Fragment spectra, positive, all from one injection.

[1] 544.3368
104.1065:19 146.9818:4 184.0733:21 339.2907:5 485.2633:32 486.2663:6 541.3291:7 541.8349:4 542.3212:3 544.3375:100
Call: C26H52NNaO7P+; most likely C26H52NO7P as [M+Na]+. No structure assigned. Likely class: Glycerophospholipids. (p = 0.98). Retention 464 s.
Peak assignments: 104.1065 C5H14NO+ | 146.9818 C2H5NaO4P+ | 339.2907 C21H39O3+ | 485.2633 C23H43NaO7P+ loss of C3H9N | 544.3375 precursor

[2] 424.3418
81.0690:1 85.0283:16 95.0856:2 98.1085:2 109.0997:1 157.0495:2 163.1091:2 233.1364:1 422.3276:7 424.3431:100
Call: Composition C25H46NO4+; not identified further. (p = 0.94). Retention 458 s.
Peak assignments: 81.0690 C6H9+ | 85.0283 C4H5O2+ | 95.0856 C7H11+ | 157.0495 C7H9O4+ | 424.3431 precursor

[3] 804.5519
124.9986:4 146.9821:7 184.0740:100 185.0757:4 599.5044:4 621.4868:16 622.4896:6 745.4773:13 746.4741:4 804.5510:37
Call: [M+H]+ of PC 38:7, C46H78NO8P. (p = 0.94). Retention 670 s.
Peak assignments: 184.0740 C5H15NO4P+ | 745.4773 C43H70O8P+ loss of C3H9N | 804.5510 precursor

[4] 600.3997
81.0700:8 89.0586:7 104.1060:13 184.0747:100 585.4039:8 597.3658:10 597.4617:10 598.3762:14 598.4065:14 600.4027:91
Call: [M+H]+ of LPC 24:4, C32H58NO7P (rule-based lipid annotation). Double-bond position and branching are not determined. Retention 515 s.
Peak assignments: 81.0700 C6H9+ | 104.1060 C5H14NO+ | 184.0747 C12H10NO+ | 600.4027 precursor

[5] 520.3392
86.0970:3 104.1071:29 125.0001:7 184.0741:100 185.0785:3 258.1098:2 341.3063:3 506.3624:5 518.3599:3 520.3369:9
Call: Level 3: LPC 18:2 | C26H50NO7P | [M+H]+. Retention 499 s.
Peak assignments: 104.1071 C5H14NO+ | 125.0001 C2H6O4P+ | 184.0741 C5H15NO4P+ | 520.3369 precursor

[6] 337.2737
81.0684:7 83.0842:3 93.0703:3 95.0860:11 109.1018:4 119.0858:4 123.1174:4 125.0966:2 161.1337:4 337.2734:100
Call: Composition C21H37O3+; not identified further. (p = 0.99). Retention 535 s.
Possible structures for C21H36O3 [M+H]+ (probability): Pregnanetriol, CC(O)C1(O)CCC2C3CCC4CC(O)CCC4(C)C3CCC21C: 26% | oxiran-2-ylmethyl (9Z,12Z)-octadeca-9,12-dienoate, CCCCCC=CCC=CCCCCCCCC(=O)OCC1CO1: 7% | none of these: 67%
Peak assignments: 93.0703 C7H9+ | 95.0860 C7H11+ | 109.1018 C8H13+ | 119.0858 C9H11+ | 123.1174 C9H15+ | 125.0966 C8H13O+ | 337.2734 precursor

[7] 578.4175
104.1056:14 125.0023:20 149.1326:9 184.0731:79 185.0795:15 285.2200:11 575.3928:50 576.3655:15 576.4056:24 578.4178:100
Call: [M+H]+ of LPC 22:1, C30H60NO7P (rule-based lipid annotation). The chain is known only by its carbons and double bonds. Retention 568 s.
Peak assignments: 149.1326 C11H17+ | 184.0731 C5H15NO4P+ | 285.2200 C20H29O+ | 578.4178 precursor

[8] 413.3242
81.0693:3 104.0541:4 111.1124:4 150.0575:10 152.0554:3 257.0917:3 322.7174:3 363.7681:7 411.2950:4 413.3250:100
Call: Not annotated. Retention 597 s.

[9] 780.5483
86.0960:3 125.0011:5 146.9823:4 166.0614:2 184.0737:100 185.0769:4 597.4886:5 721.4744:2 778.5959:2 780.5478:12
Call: C44H79NO8P+; most likely C44H78NO8P as [M+H]+. No structure assigned. Likely class: Glycerophospholipids. (p = 0.98). Retention 733 s.
Peak assignments: 184.0737 C5H15NO4P+ | 597.4886 C39H65O4+ loss of C5H14NO4P | 780.5478 precursor

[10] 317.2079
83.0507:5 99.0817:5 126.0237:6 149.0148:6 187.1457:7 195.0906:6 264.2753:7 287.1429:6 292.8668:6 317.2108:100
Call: Not annotated. Retention 471 s.

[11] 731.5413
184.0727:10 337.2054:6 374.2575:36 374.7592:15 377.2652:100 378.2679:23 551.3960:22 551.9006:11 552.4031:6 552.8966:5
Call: Composition C42H76NaO8+; not identified further. (p = 0.99). Retention 546 s.
Peak assignments: 377.2652 C21H38NaO4+ | 551.3960 C32H55O7+ loss of C10H21NaO

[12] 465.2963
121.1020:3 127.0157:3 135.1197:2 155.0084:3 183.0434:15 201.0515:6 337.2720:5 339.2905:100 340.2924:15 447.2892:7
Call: C23H46O7P+; most likely C23H45O7P as [M+H]+. No structure assigned. (p = 0.98). Retention 539 s.
Possible structures for C23H45O7P [M+H]+ (probability): CCCCCCCCC=CCCCCCCCC(=O)OCC(O)COP(=O)(O)OCC: 48% | CCCCCCCCC=CCCCCCCCC(=O)OCC(O)COP(=O)(OC)OC: 19% | none of these: 33%
Peak assignments: 201.0515 C5H14O6P+ | 337.2720 C21H37O3+ loss of C2H9O4P | 339.2905 C21H39O3+ loss of C2H7O4P | 447.2892 C23H44O6P+ loss of H2O

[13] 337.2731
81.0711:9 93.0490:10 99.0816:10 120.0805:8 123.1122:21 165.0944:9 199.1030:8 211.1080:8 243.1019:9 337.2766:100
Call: No annotation. Retention 493 s.

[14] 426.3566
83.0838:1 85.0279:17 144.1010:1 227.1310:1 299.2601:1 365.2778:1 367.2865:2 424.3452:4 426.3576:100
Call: acylcarnitine; CAR 18:1; C25H47NO4; [M+H]+. Retention 494 s.
Peak assignments: 85.0279 C4H5O2+ | 144.1010 C7H14NO2+ | 426.3576 precursor

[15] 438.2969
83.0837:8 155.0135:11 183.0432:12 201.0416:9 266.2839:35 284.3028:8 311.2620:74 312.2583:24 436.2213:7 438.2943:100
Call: Unknown. Retention 472 s.

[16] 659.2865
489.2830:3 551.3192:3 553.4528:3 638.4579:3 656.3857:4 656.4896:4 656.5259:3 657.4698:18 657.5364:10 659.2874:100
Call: Not annotated. Retention 610 s.

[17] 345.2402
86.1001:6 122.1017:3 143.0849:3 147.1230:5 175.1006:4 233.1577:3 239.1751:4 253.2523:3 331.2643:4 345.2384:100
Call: Unknown. Retention 578 s.

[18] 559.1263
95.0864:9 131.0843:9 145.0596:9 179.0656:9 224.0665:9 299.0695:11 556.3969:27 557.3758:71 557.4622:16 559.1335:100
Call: Unassigned. Retention 627 s.

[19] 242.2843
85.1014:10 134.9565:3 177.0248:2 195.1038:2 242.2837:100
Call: Composition C16H36N+; not identified further. Likely class: Organonitrogen compounds. (p = 1.00). Retention 464 s.
Peak assignments: 85.1014 C6H13+ loss of C10H23N | 242.2837 precursor

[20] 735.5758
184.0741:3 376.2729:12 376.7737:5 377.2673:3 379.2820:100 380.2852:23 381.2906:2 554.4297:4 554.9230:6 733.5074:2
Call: Composition C42H80NaO8+; not identified further. (p = 0.95). Retention 576 s.
Peak assignments: 379.2820 C21H40NaO4+

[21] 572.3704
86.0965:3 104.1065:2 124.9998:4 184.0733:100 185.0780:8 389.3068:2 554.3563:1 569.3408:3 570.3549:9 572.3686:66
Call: C30H54NO7P, seen as [M+H]+: LPC 22:4. Class: lysophosphatidylcholine. Retention 467 s.
Peak assignments: 104.1065 C5H14NO+ | 124.9998 C2H6O4P+ | 184.0733 C5H15NO4P+ | 572.3686 precursor

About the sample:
Organism: Mus musculus
Instrument: maXis
Preparation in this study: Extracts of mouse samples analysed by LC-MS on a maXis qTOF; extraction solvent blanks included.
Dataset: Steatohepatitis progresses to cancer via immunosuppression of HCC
